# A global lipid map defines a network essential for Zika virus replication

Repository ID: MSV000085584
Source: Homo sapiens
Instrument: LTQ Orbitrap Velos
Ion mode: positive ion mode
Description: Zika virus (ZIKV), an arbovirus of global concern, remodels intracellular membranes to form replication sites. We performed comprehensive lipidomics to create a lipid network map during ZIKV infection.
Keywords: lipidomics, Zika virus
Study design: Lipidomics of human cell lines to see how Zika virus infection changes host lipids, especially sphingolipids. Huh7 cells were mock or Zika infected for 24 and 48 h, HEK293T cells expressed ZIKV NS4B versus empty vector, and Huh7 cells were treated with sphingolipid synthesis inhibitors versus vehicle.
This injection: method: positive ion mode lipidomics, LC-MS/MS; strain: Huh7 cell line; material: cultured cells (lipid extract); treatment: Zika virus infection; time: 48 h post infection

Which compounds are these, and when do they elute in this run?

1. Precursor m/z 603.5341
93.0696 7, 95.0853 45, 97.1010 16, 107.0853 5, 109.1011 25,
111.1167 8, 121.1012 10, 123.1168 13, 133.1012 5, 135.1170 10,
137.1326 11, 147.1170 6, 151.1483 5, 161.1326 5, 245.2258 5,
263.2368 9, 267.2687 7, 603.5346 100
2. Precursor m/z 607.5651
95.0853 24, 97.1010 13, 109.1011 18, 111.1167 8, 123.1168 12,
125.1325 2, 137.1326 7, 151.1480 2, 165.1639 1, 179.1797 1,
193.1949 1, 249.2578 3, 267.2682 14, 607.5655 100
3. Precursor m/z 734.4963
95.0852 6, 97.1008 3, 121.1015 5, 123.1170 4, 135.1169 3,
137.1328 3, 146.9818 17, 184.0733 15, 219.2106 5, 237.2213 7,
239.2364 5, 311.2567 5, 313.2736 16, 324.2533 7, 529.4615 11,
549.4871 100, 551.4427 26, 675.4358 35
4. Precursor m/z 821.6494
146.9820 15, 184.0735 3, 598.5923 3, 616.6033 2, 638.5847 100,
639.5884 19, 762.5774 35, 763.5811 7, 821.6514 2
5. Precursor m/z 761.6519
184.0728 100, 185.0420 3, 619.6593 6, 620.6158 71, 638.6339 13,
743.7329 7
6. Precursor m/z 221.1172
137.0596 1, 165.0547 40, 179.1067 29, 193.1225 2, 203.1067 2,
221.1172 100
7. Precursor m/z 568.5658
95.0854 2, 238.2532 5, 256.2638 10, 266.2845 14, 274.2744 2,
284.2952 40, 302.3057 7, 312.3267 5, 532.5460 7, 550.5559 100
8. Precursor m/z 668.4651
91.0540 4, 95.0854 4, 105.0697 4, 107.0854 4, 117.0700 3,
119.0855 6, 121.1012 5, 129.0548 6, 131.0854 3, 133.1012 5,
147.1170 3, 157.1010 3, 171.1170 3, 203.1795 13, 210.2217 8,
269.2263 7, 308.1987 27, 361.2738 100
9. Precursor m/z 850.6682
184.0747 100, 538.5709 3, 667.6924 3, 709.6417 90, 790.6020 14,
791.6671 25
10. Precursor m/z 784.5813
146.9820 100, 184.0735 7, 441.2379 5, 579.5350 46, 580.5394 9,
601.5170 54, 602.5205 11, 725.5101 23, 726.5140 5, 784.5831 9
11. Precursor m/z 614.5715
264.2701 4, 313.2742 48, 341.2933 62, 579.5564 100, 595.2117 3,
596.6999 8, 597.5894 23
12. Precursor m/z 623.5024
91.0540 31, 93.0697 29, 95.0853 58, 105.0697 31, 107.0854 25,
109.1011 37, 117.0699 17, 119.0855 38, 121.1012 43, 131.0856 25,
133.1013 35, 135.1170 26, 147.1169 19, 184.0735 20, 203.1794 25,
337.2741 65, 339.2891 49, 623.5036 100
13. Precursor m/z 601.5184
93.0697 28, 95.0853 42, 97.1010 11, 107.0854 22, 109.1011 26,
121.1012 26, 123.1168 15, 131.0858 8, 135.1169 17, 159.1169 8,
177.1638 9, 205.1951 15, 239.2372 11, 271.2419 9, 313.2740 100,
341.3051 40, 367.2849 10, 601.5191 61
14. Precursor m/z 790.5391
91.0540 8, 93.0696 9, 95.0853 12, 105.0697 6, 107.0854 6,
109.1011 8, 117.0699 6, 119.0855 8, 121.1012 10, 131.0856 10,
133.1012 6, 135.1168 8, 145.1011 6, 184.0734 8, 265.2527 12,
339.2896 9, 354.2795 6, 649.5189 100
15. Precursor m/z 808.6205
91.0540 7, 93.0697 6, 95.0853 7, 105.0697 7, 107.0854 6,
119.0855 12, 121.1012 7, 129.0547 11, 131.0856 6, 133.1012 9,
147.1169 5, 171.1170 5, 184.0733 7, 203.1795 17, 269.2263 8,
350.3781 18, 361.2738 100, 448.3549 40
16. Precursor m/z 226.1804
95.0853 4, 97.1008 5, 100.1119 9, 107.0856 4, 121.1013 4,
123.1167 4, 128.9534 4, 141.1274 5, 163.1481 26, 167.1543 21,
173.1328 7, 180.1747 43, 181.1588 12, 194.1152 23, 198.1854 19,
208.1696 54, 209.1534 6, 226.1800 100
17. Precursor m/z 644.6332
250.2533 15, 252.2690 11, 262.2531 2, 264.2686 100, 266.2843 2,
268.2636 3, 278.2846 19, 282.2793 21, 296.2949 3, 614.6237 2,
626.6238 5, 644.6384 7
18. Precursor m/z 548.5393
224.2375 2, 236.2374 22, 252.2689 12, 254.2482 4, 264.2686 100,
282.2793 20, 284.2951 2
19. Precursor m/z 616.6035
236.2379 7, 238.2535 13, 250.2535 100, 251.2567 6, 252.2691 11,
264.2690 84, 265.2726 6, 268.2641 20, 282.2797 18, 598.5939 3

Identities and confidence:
1 (603.5341): Ion C39H71O4+, likely [M+H-H2O]+ of C39H72O5; structure open. Class: Glycerolipids. RT 21.4 min.
Fragment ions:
93.0696 C7H9+
95.0853 C7H11+
97.1010 C7H13+
107.0853 C8H11+
109.1011 C8H13+
111.1167 C8H15+
121.1012 C9H13+
123.1168 C9H15+
133.1012 C10H13+
135.1170 C10H15+
137.1326 C10H17+
147.1170 C11H15+
151.1483 C11H19+
161.1326 C12H17+
245.2258 C18H29+
263.2368 C18H31O+
267.2687 C18H35O+
603.5346 C39H71O4+ precursor
2 (607.5651): Composition C39H75O4+; not identified further. Class: Glycerolipids. RT 24.9 min.
Fragment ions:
95.0853 C7H11+
97.1010 C7H13+
109.1011 C8H13+
111.1167 C8H15+
123.1168 C9H15+
125.1325 C9H17+
137.1326 C10H17+
151.1480 C11H19+
165.1639 C12H21+
249.2578 C18H33+
267.2682 C18H35O+
607.5655 C39H75O4+ precursor
3 (734.4963): Ion C38H73NO10P+, likely [M+H]+ of C38H72NO10P; structure open. Class: Glycerophospholipids. RT 15.4 min.
Fragment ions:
95.0852 C7H11+
121.1015 C9H13+
123.1170 C9H15+
184.0733 C5H15NO4P+
219.2106 C16H27+
237.2213 C16H29O+
239.2364 C16H31O+
311.2567 C19H35O3+
313.2736 C19H37O3+
324.2533 C19H34NO3+
529.4615 C35H61O3+
549.4871 C35H65O4+
551.4427 C30H64O6P+
4 (821.6494): Ion C46H91N2NaO6P+, likely [M+Na]+ of C46H91N2O6P; structure open. Class: Sphingolipids. RT 22.5 min.
Fragment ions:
146.9820 C2H5NaO4P+
762.5774 C43H82NNaO6P+ (loss of C3H9N)
821.6514 C46H91N2NaO6P+ precursor
5 (761.6519): Lipid: SM 38:0;O2 (C43H89N2O6P, [M+H]+). RT 22.6 min.
Fragment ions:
184.0728 C5H15NO4P+
6 (221.1172): Composition C13H17O3+; not identified further. RT 5.4 min.
Fragment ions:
165.0547 C9H9O3+ (loss of C4H8)
179.1067 C11H15O2+ (loss of C2H2O)
193.1225 C12H17O2+ (loss of CO)
203.1067 C13H15O2+ (loss of H2O)
221.1172 C13H17O3+ precursor
7 (568.5658): [M+H]+ of Cer 36:0;O2, C36H73NO3; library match, given at the level the spectrum supports. Belongs to ceramide. RT 22.8 min.
Fragment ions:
95.0854 C7H11+
238.2532 C16H32N+
256.2638 C16H34NO+
266.2845 C18H36N+
284.2952 C18H38NO+
302.3057 C18H40NO2+
312.3267 C20H42NO+
532.5460 C36H70NO+ (loss of 2 H2O)
550.5559 C36H72NO2+ (loss of H2O)
8 (668.4651): Composition C37H67NO7P+; not identified further. Class: Glycerophospholipids. RT 15.8 min.
Fragment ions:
95.0854 C7H11+
105.0697 C8H9+
119.0855 C9H11+
121.1012 C9H13+
129.0548 C6H9O3+
133.1012 C10H13+
203.1795 C15H23+
210.2217 C14H28N+
269.2263 C20H29+
308.1987 C14H31NO4P+
361.2738 C23H37O3+
9 (850.6682): Formula only (level 4): ion C50H93NO7P+; adduct uncertain. RT 23.0 min.
Fragment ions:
184.0747 C12H10NO+
791.6671 C49H92O5P+ (loss of CHNO2)
10 (784.5813): Tentative composition C42H84NNaO8P+. Class: Glycerophospholipids. RT 21.8 min.
Fragment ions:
146.9820 C2H5NaO4P+
441.2379 C21H39NaO6P+
579.5350 C37H71O4+
725.5101 C39H75NaO8P+ (loss of C3H9N)
784.5831 C42H84NNaO8P+ precursor
11 (614.5715): Composition C37H76NO5+; not identified further. Class: Glycerolipids. RT 24.1 min.
Fragment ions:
313.2742 C19H37O3+
12 (623.5024): The ion is best explained as C41H67O4+. RT 13.9 min.
Fragment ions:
91.0540 C7H7+
93.0697 C7H9+
95.0853 C7H11+
105.0697 C8H9+
107.0854 C8H11+
109.1011 C8H13+
117.0699 C9H9+
119.0855 C9H11+
121.1012 C9H13+
131.0856 C10H11+
133.1013 C10H13+
135.1170 C10H15+
147.1169 C11H15+
184.0735 C9H12O4+•
203.1794 C15H23+
337.2741 C21H37O3+
339.2891 C21H39O3+
623.5036 C41H67O4+ precursor
13 (601.5184): Tentative composition C39H69O4+. RT 16.5 min.
Fragment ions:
93.0697 C7H9+
95.0853 C7H11+
97.1010 C7H13+
107.0854 C8H11+
109.1011 C8H13+
121.1012 C9H13+
123.1168 C9H15+
131.0858 C10H11+
135.1169 C10H15+
159.1169 C12H15+
177.1638 C13H21+
205.1951 C15H25+
239.2372 C16H31O+
271.2419 C20H31+
313.2740 C19H37O3+
341.3051 C21H41O3+
367.2849 C22H39O4+
601.5191 C39H69O4+ precursor
14 (790.5391): Composition C45H77NO8P+; not identified further. Class: Glycerophospholipids. RT 18.8 min.
Fragment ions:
91.0540 C7H7+
93.0696 C7H9+
95.0853 C7H11+
105.0697 C8H9+
107.0854 C8H11+
109.1011 C8H13+
117.0699 C9H9+
119.0855 C9H11+
121.1012 C9H13+
131.0856 C10H11+
133.1012 C10H13+
135.1168 C10H15+
145.1011 C11H13+
184.0734 C5H15NO4P+
265.2527 C18H33O+
339.2896 C21H39O3+
354.2795 C24H36NO+
649.5189 C43H69O4+
15 (808.6205): Composition C47H87NO7P+; not identified further. Class: Glycerophospholipids. RT 24.0 min.
Fragment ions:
91.0540 C7H7+
93.0697 C7H9+
95.0853 C7H11+
105.0697 C8H9+
107.0854 C8H11+
119.0855 C9H11+
121.1012 C9H13+
129.0547 C6H9O3+
131.0856 C10H11+
133.1012 C10H13+
147.1169 C11H15+
171.1170 C13H15+
184.0733 C5H15NO4P+
203.1795 C15H23+
269.2263 C20H29+
350.3781 C24H48N+
361.2738 C23H37O3+
448.3549 C24H51NO4P+
16 (226.1804): Composition C13H24NO2+; not identified further. RT 2.6 min.
Fragment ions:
95.0853 C7H11+
97.1008 C7H13+
100.1119 C6H14N+
107.0856 C8H11+
121.1013 C9H13+
123.1167 C9H15+
141.1274 C9H17O+ (loss of C4H7NO)
163.1481 C12H19+ (loss of CH5NO2)
173.1328 C13H17+ (loss of 2 H2O + NH3)
180.1747 C12H22N+ (loss of CH2O2)
181.1588 C12H21O+ (loss of CH3NO)
198.1854 C12H24NO+ (loss of CO)
208.1696 C13H22NO+ (loss of H2O)
209.1534 C13H21O2+ (loss of NH3)
226.1800 C13H24NO2+ precursor
17 (644.6332): Level 3: Cer 18:1;O2/25:1 | C43H83NO3 | [M+H-H2O]+. RT 24.7 min.
Fragment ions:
250.2533 C17H32N+
252.2690 C17H34N+
264.2686 C18H34N+
278.2846 C19H36N+
282.2793 C18H36NO+
626.6238 C43H80NO+ (loss of H2O)
644.6384 C43H82NO2+ precursor
18 (548.5393): [M+H-H2O]+ of Cer 18:1;O2/18:0, C36H71NO3 (rule-based lipid annotation). RT 22.3 min.
Fragment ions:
236.2374 C16H30N+
252.2689 C17H34N+
254.2482 C16H32NO+
264.2686 C18H34N+
282.2793 C18H36NO+
19 (616.6035): Cer 41:2;O2, C41H79NO3, [M+H-H2O]+; ceramide by its class-specific fragments. RT 23.9 min.
Fragment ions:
236.2379 C16H30N+
238.2535 C16H32N+
250.2535 C17H32N+
252.2691 C17H34N+
264.2690 C18H34N+
268.2641 C17H34NO+
282.2797 C18H36NO+
